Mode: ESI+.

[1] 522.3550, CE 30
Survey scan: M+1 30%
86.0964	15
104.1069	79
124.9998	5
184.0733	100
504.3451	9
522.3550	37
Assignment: [M+H]+ of LPC 18:1, C26H52NO7P (rule-based lipid annotation). Retention time: 1.5 min.
Peaks:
- 522.3550 C26H53NO7P+ (precursor)
- 504.3451 C26H51NO6P+ (H2O lost)
- 184.0733 C5H15NO4P+
- 124.9998 C2H6O4P+
- 104.1069 C5H14NO+
- 86.0964 C5H12N+

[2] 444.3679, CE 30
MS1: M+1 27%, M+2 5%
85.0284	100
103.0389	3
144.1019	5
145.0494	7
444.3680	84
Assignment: Lipid: CAR 18:0;O (C25H49NO5, [M+H]+). Retention time: 1.5 min.
Peaks:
- 444.3680 C25H50NO5+ (precursor)
- 145.0494 C6H9O4+
- 144.1019 C7H14NO2+
- 85.0284 C4H5O2+

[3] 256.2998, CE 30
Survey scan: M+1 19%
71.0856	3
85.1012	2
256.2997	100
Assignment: Ion formula C17H38N+; adduct and structure open. Class: Organonitrogen compounds. Estimated probability 1.00. Retention time: 1.6 min.
Peaks:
- 256.2997 C17H38N+ (precursor)
- 85.1012 C6H13+
- 71.0856 C5H11+

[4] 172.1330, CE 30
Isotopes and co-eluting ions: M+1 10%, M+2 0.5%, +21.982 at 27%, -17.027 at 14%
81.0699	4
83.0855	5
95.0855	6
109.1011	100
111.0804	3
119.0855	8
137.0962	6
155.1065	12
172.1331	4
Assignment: Ion formula C9H18NO2+; adduct and structure open. Estimated probability 1.00. Retention time: 1.6 min.
Peaks:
- 172.1331 C9H18NO2+ (precursor)
- 155.1065 C9H15O2+ (NH3 lost)
- 137.0962 C9H13O+ (H2O + NH3 lost)
- 119.0855 C9H11+ (2 H2O + NH3 lost)
- 109.1011 C8H13+ (CH5NO2 lost)
- 95.0855 C7H11+ (C2H7NO2 lost)
- 83.0855 C6H11+ (C3H7NO2 lost)
- 81.0699 C6H9+ (C3H9NO2 lost)

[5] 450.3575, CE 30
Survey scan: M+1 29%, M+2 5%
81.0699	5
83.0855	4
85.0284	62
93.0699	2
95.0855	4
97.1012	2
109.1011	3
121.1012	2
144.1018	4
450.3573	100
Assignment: Ion formula C27H48NO4+; adduct and structure open. Class: Fatty Acyls. Estimated probability 1.00. Retention time: 1.6 min.
Peaks:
- 450.3573 C27H48NO4+ (precursor)
- 144.1018 C7H14NO2+
- 109.1011 C8H13+
- 95.0855 C7H11+
- 85.0284 C4H5O2+
- 83.0855 C6H11+
- 81.0699 C6H9+

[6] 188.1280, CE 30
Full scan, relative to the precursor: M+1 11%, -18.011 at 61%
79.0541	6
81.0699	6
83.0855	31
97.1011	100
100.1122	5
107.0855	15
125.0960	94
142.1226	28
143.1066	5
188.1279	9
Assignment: C9H18NO3+; most likely C9H17NO3 as [M+H]+. No structure assigned. Estimated probability 0.91. Retention time: 1.6 min.
Peaks:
- 188.1279 C9H18NO3+ (precursor)
- 143.1066 C8H15O2+ (CH3NO lost)
- 142.1226 C8H16NO+ (CH2O2 lost)
- 125.0960 C8H13O+ (CH5NO2 lost)
- 107.0855 C8H11+ (CH7NO3 lost)
- 100.1122 C6H14N+ (C3H4O3 lost)
- 97.1011 C7H13+ (C2H5NO3 lost)
- 83.0855 C6H11+
- 81.0699 C6H9+
- 79.0541 C6H7+

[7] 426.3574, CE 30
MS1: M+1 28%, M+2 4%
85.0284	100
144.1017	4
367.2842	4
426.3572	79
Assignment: Ion formula C25H48NO4+; adduct and structure open. Class: Fatty Acyls. Estimated probability 1.00. Retention time: 1.6 min.
Peaks:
- 426.3572 C25H48NO4+ (precursor)
- 85.0284 C4H5O2+

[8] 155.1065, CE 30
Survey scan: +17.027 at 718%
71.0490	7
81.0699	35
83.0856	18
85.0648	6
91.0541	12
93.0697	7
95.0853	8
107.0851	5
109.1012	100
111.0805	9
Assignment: Ion formula C9H15O2+; adduct and structure open. Estimated probability 1.00. Retention time: 1.6 min.
Peaks:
- 111.0805 C7H11O+ (C2H4O lost)
- 109.1012 C8H13+ (CH2O2 lost)
- 107.0851 C8H11+ (CH4O2 lost)
- 95.0853 C7H11+ (C2H4O2 lost)
- 93.0697 C7H9+ (C2H6O2 lost)
- 91.0541 C7H7+ (C2H8O2 lost)
- 85.0648 C5H9O+ (C4H6O lost)
- 83.0856 C6H11+ (C3H4O2 lost)
- 81.0699 C6H9+ (C3H6O2 lost)
- 71.0490 C4H7O+ (C5H8O lost)

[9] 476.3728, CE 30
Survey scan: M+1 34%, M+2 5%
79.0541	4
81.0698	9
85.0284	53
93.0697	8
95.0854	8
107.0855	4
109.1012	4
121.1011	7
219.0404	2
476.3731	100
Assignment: Ion formula C29H50NO4+; adduct and structure open. Class: Fatty Acyls. Estimated probability 1.00. Retention time: 1.6 min.
Peaks:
- 476.3731 C29H50NO4+ (precursor)
- 121.1011 C9H13+
- 109.1012 C8H13+
- 107.0855 C8H11+
- 95.0854 C7H11+
- 93.0697 C7H9+
- 85.0284 C4H5O2+
- 81.0698 C6H9+
- 79.0541 C6H7+

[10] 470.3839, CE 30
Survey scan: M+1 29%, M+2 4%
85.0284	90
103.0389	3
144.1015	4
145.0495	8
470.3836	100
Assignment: Level 3: CAR 20:1;O | C27H51NO5 | [M+H]+. Retention time: 1.7 min.
Peaks:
- 470.3836 C27H52NO5+ (precursor)
- 145.0495 C6H9O4+
- 144.1015 C7H14NO2+
- 85.0284 C4H5O2+

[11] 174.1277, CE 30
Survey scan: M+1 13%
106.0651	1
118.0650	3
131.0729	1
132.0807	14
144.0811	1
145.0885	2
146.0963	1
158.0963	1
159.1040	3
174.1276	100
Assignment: [M+H]+ of 2,2,4-Trimethyl-1,2-dihydroquinoline (C12H15N); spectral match. c1ccc2c(c1)NC(C)(C)C=C2C. (Quinolines and derivatives). Retention time: 1.7 min.
Peaks:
- 174.1276 C12H16N+ (precursor)
- 159.1040 C11H13N+•
- 158.0963 C11H12N+ (CH4 lost)
- 145.0885 C10H11N+•
- 144.0811 C10H10N+ (C2H6 lost)
- 132.0807 C9H10N+ (C3H6 lost)
- 118.0650 C8H8N+ (C4H8 lost)

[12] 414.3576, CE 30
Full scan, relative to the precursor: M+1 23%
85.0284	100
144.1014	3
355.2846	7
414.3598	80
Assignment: Fragments are those of a acylcarnitine. Mass fits CAR 17:0, C24H47NO4, as [M+H]+. Retention time: 1.8 min.
Peaks:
- 414.3598 C24H48NO4+ (precursor)
- 355.2846 C21H39O4+ (C3H9N lost)
- 85.0284 C4H5O2+

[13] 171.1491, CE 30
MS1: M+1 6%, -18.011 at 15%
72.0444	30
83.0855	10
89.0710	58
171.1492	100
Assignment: C9H19N2O+; most likely C9H18N2O as [M+H]+. No structure assigned. Estimated probability 0.90. Retention time: 1.8 min.
Peaks:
- 171.1492 C9H19N2O+ (precursor)
- 89.0710 C3H9N2O+ (C6H10 lost)
- 83.0855 C6H11+ (C3H8N2O lost)
- 72.0444 C3H6NO+ (C6H13N lost)
Ranked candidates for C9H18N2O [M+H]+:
- 3-Cyclohexyl-1,1-dimethylurea, CN(C)C(=O)NC1CCCCC1 (23%)
- not listed (77%)

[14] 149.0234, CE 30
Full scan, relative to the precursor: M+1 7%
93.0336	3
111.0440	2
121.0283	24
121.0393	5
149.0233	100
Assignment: Ion formula C8H5O3+; adduct and structure open. Estimated probability 1.00. Retention time: 1.9 min.
Peaks:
- 149.0233 C8H5O3+ (precursor)
- 121.0283 C7H5O2+ (CO lost)
- 93.0336 C6H5O+ (C2O2 lost)

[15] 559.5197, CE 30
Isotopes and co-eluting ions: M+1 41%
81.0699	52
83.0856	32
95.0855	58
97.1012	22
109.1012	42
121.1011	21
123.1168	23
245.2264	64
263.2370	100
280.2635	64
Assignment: Ion formula C36H67N2O2+; adduct and structure open. Estimated probability 0.97. Retention time: 1.9 min.
Peaks:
- 280.2635 C18H34NO+
- 263.2370 C18H31O+
- 245.2264 C18H29+
- 123.1168 C9H15+
- 121.1011 C9H13+
- 109.1012 C8H13+
- 97.1012 C7H13+
- 95.0855 C7H11+
- 83.0856 C6H11+
- 81.0699 C6H9+

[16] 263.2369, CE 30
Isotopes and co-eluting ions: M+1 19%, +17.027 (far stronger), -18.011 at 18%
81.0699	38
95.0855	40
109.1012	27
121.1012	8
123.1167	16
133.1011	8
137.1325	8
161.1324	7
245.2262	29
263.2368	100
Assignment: Ion formula C18H31O+; adduct and structure open. Class: Fatty Acyls. Estimated probability 1.00. Retention time: 1.9 min.
Peaks:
- 263.2368 C18H31O+ (precursor)
- 245.2262 C18H29+ (H2O lost)
- 161.1324 C12H17+
- 137.1325 C10H17+
- 133.1011 C10H13+
- 123.1167 C9H15+
- 121.1012 C9H13+
- 109.1012 C8H13+
- 95.0855 C7H11+
- 81.0699 C6H9+

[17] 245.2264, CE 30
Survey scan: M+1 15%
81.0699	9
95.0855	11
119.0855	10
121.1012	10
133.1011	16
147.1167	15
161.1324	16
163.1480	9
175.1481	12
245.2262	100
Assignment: Ion formula C18H29+; adduct and structure open. Possibly formed in the source. Estimated probability 1.00. Retention time: 1.9 min.
Peaks:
- 245.2262 C18H29+ (precursor)
- 175.1481 C13H19+ (C5H10 lost)
- 163.1480 C12H19+ (C6H10 lost)
- 161.1324 C12H17+ (C6H12 lost)
- 147.1167 C11H15+ (C7H14 lost)
- 133.1011 C10H13+
- 121.1012 C9H13+
- 119.0855 C9H11+
- 95.0855 C7H11+
- 81.0699 C6H9+

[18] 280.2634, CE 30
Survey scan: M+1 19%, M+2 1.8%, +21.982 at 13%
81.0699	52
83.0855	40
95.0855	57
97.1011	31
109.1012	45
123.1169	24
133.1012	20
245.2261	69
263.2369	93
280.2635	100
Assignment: Ion formula C18H34NO+; adduct and structure open. Estimated probability 1.00. Retention time: 1.9 min.
Peaks:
- 280.2635 C18H34NO+ (precursor)
- 263.2369 C18H31O+ (NH3 lost)
- 245.2261 C18H29+ (H2O + NH3 lost)
- 133.1012 C10H13+
- 123.1169 C9H15+
- 109.1012 C8H13+
- 97.1011 C7H13+
- 95.0855 C7H11+
- 83.0855 C6H11+
- 81.0699 C6H9+

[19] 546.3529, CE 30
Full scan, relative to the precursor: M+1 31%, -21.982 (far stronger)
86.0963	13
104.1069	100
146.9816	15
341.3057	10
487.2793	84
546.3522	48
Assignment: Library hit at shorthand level: LPC 18:0 | C26H54NO7P | [M+Na]+. Compound class: lysophosphatidylcholine. Retention time: 2.1 min.
Peaks:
- 546.3522 C26H54NNaO7P+ (precursor)
- 487.2793 C23H45NaO7P+ (C3H9N lost)
- 341.3057 C21H41O3+
- 146.9816 C2H5NaO4P+
- 104.1069 C5H14NO+
- 86.0963 C5H12N+

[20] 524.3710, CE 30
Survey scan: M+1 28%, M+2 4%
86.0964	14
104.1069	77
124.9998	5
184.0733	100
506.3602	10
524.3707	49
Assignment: LPC 18:0, C26H54NO7P, [M+H]+; lysophosphatidylcholine by its class-specific fragments. Retention time: 2.1 min.
Peaks:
- 524.3707 C26H55NO7P+ (precursor)
- 506.3602 C26H53NO6P+ (H2O lost)
- 184.0733 C5H15NO4P+
- 124.9998 C2H6O4P+
- 104.1069 C5H14NO+
- 86.0964 C5H12N+

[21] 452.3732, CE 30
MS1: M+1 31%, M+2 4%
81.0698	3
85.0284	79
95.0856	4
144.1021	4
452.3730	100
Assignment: acylcarnitine; CAR 20:2; C27H49NO4; [M+H]+. Retention time: 2.1 min.
Peaks:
- 452.3730 C27H50NO4+ (precursor)
- 144.1021 C7H14NO2+
- 95.0856 C7H11+
- 85.0284 C4H5O2+
- 81.0698 C6H9+

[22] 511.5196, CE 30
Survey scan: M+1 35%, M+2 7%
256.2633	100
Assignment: Ion formula C32H67N2O2+; adduct and structure open. Class: Fatty Acyls. Estimated probability 1.00. Retention time: 2.2 min.
Peaks:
- 256.2633 C16H34NO+

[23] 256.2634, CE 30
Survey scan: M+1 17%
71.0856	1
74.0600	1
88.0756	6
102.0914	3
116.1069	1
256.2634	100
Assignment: Formula C16H33NO, ion [M+H]+. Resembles Palmitamide (C(CCCCCC)CCCCCCCCC(N)=O) but not peak for peak; possibly an isomer. Shorthand FA 16:0 amide. The spectrum does not place double bonds or branches. Compound class: Lipids and lipid-like molecules / Fatty Acyls. Retention time: 2.3 min.
Peaks:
- 256.2634 C16H34NO+ (precursor)
- 116.1069 C6H14NO+
- 102.0914 C5H12NO+
- 88.0756 C4H10NO+
- 74.0600 C3H8NO+
- 71.0856 C5H11+

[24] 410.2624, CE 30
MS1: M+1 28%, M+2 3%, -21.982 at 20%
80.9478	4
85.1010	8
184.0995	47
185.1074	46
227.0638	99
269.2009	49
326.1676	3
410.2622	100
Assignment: Best ion formula, uncertain: C25H36N3S+. Estimated probability 0.69. Retention time: 2.3 min.
Peaks:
- 410.2622 C25H36N3S+ (precursor)
- 269.2009 C18H25N2+
- 227.0638 C13H11N2S+
- 185.1074 C12H13N2+
- 184.0995 C12H12N2+•
- 85.1010 C6H13+

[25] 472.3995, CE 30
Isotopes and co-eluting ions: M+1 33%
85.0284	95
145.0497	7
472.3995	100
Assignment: Level 3: CAR 20:0;O | C27H53NO5 | [M+H]+. Retention time: 2.3 min.
Peaks:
- 472.3995 C27H54NO5+ (precursor)
- 145.0497 C6H9O4+
- 85.0284 C4H5O2+

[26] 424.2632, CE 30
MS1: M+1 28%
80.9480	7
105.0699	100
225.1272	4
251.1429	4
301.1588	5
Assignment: Ion formula C30H34NO+; adduct and structure open. Estimated probability 1.00. Retention time: 2.3 min.
Peaks:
- 301.1588 C22H21O+
- 251.1429 C18H19O+
- 105.0699 C8H9+
Ranked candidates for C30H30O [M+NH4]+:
- 2,4,5-tris(1-phenylethyl)phenol, CC(c1ccccc1)c1cc(C(C)c2ccccc2)c(C(C)c2ccccc2)cc1O (23%)
- 2,3,6-tris(1-phenylethyl)phenol, CC(c1ccccc1)c1ccc(C(C)c2ccccc2)c(C(C)c2ccccc2)c1O (14%)
- 2,4,6-tris(1-phenylethyl)phenol, CC(c1ccccc1)c1cc(C(C)c2ccccc2)c(O)c(C(C)c2ccccc2)c1 (8%)
- 2,3,5-tris(1-phenylethyl)phenol, CC(c1ccccc1)c1cc(O)c(C(C)c2ccccc2)c(C(C)c2ccccc2)c1 (5%)
- 3,4,5-tris(1-phenylethyl)phenol, CC(c1ccccc1)c1cc(O)cc(C(C)c2ccccc2)c1C(C)c1ccccc1 (4%)
- not listed (46%)

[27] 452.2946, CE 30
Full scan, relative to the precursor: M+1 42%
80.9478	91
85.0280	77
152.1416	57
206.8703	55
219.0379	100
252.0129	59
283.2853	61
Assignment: No confident match or formula. Retention time: 2.3 min.

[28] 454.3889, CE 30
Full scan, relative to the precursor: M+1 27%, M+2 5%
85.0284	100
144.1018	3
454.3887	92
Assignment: CAR 20:1, C27H51NO4, [M+H]+; acylcarnitine by its class-specific fragments. Retention time: 2.3 min.
Peaks:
- 454.3887 C27H52NO4+ (precursor)
- 85.0284 C4H5O2+

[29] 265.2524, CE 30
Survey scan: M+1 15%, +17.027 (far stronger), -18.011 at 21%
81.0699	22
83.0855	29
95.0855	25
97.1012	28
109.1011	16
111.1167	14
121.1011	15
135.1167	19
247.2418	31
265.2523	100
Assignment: Ion formula C18H33O+; adduct and structure open. Class: Fatty Acyls. Estimated probability 1.00. Retention time: 2.4 min.
Peaks:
- 265.2523 C18H33O+ (precursor)
- 247.2418 C18H31+ (H2O lost)
- 135.1167 C10H15+
- 121.1011 C9H13+
- 111.1167 C8H15+
- 109.1011 C8H13+
- 97.1012 C7H13+
- 95.0855 C7H11+
- 83.0855 C6H11+
- 81.0699 C6H9+

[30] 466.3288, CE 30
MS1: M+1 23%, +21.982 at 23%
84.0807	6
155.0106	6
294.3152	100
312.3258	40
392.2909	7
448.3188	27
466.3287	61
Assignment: C23H49NO6P+; most likely C23H48NO6P as [M+H]+. No structure assigned. Class: Glycerophospholipids. Estimated probability 0.98. Retention time: 2.4 min.
Peaks:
- 466.3287 C23H49NO6P+ (precursor)
- 448.3188 C23H47NO5P+ (H2O lost)
- 312.3258 C20H42NO+
- 294.3152 C20H40N+
- 155.0106 C3H8O5P+
- 84.0807 C5H10N+

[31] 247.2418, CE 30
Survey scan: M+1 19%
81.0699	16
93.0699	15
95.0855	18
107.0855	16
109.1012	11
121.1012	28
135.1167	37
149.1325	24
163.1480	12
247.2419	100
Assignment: Ion formula C18H31+; adduct and structure open. Possibly formed in the source. Estimated probability 1.00. Retention time: 2.5 min.
Peaks:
- 247.2419 C18H31+ (precursor)
- 163.1480 C12H19+ (C6H12 lost)
- 149.1325 C11H17+ (C7H14 lost)
- 135.1167 C10H15+
- 121.1012 C9H13+
- 109.1012 C8H13+
- 107.0855 C8H11+
- 95.0855 C7H11+
- 93.0699 C7H9+
- 81.0699 C6H9+

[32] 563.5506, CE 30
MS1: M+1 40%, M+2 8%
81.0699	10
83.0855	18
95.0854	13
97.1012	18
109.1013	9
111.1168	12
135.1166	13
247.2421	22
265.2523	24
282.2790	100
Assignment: Ion formula C36H71N2O2+; adduct and structure open. Class: Fatty Acyls. Estimated probability 1.00. Retention time: 2.5 min.
Peaks:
- 282.2790 C18H36NO+
- 265.2523 C18H33O+
- 247.2421 C18H31+
- 135.1166 C10H15+
- 111.1168 C8H15+
- 109.1013 C8H13+
- 97.1012 C7H13+
- 95.0854 C7H11+
- 83.0855 C6H11+
- 81.0699 C6H9+

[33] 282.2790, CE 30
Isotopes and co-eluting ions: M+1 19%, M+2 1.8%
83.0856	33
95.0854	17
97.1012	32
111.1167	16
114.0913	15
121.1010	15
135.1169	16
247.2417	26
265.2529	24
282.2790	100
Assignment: Ion formula C18H36NO+; adduct and structure open. Class: Fatty Acyls. Estimated probability 1.00. Retention time: 2.5 min.
Peaks:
- 282.2790 C18H36NO+ (precursor)
- 265.2529 C18H33O+ (NH3 lost)
- 247.2417 C18H31+ (H2O + NH3 lost)
- 135.1169 C10H15+
- 121.1010 C9H13+
- 114.0913 C6H12NO+
- 111.1167 C8H15+
- 97.1012 C7H13+
- 95.0854 C7H11+
- 83.0856 C6H11+

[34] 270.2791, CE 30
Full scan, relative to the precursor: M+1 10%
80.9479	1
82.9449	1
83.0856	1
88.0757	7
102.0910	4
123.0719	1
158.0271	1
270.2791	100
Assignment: C17H36NO+; most likely C17H35NO as [M+H]+. No structure assigned. Estimated probability 0.94. Retention time: 2.7 min.
Peaks:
- 270.2791 C17H36NO+ (precursor)
- 102.0910 C5H12NO+
- 88.0757 C4H10NO+
- 83.0856 C6H11+
Ranked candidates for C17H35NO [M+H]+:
- Heptadecanamide, CCCCCCCCCCCCCCCCC(N)=O (22%)
- not listed (78%)

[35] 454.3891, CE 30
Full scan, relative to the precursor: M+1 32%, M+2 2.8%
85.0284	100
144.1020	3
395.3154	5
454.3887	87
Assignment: Ion formula C27H52NO4+; adduct and structure open. Class: Fatty Acyls. Estimated probability 1.00. Retention time: 2.8 min.
Peaks:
- 454.3887 C27H52NO4+ (precursor)
- 395.3154 C24H43O4+ (C3H9N lost)
- 85.0284 C4H5O2+

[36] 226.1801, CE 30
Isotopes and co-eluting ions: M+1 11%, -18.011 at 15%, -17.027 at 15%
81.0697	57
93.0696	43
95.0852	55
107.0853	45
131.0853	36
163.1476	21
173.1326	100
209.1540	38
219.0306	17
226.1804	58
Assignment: Ion formula C13H24NO2+; adduct and structure open. Estimated probability 0.98. Retention time: 2.8 min.
Peaks:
- 226.1804 C13H24NO2+ (precursor)
- 209.1540 C13H21O2+ (NH3 lost)
- 173.1326 C13H17+ (2 H2O + NH3 lost)
- 163.1476 C12H19+ (CH5NO2 lost)
- 131.0853 C10H11+ (C3H13NO2 lost)
- 107.0853 C8H11+
- 95.0852 C7H11+
- 93.0696 C7H9+
- 81.0697 C6H9+

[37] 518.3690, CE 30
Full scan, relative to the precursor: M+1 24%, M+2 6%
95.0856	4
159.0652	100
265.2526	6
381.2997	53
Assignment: C27H52NO8+; most likely C27H48O8 as [M+NH4]+. No structure assigned. Estimated probability 1.00. Retention time: 2.9 min.
Peaks:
- 381.2997 C23H41O4+
- 265.2526 C18H33O+
- 159.0652 C7H11O4+
- 95.0856 C7H11+
Ranked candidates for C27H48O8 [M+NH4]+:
- 2,3-diacetyloxypropyl 12-acetyloxyoctadecanoate, CCCCCCC(CCCCCCCCCCC(=O)OCC(COC(C)=O)OC(C)=O)OC(C)=O (45%)
- 1,3-diacetyloxypropan-2-yl 12-acetyloxyoctadecanoate, CCCCCCC(CCCCCCCCCCC(=O)OC(COC(C)=O)COC(C)=O)OC(C)=O (7%)
- CCCCCCCC(CCCCCCCCCC(=O)OCC(COC(C)=O)OC(C)=O)OC(C)=O (6%)
- 2,3-diacetyloxypropyl 9-acetyloxyoctadecanoate, CCCCCCCCCC(CCCCCCCC(=O)OCC(COC(C)=O)OC(C)=O)OC(C)=O (4%)
- 1,3-diacetyloxypropan-2-yl 10-acetyloxyoctadecanoate, CCCCCCCCC(CCCCCCCCC(=O)OC(COC(C)=O)COC(C)=O)OC(C)=O (3%)
- not listed (35%)

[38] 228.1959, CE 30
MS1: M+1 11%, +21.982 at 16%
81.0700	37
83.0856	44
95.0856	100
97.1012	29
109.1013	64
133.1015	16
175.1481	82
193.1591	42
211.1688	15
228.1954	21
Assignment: Ion formula C13H26NO2+; adduct and structure open. Class: Fatty Acyls. Estimated probability 1.00. Retention time: 2.9 min.
Peaks:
- 228.1954 C13H26NO2+ (precursor)
- 211.1688 C13H23O2+ (NH3 lost)
- 193.1591 C13H21O+ (H2O + NH3 lost)
- 175.1481 C13H19+ (2 H2O + NH3 lost)
- 133.1015 C10H13+ (C3H13NO2 lost)
- 109.1013 C8H13+
- 97.1012 C7H13+
- 95.0856 C7H11+
- 83.0856 C6H11+
- 81.0700 C6H9+

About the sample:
Organism or sample type: Homo sapiens
Mass spectrometer: Thermo Q Exactive HF hybrid Orbitrap
Method: reversed phase C18, positive mode
Material: iPSC-derived cardiomyocytes
Mass range: lowmz
Time: 6 days
Treatment: fatty acid supplementation
Genotype: HADHA knockout
Dataset: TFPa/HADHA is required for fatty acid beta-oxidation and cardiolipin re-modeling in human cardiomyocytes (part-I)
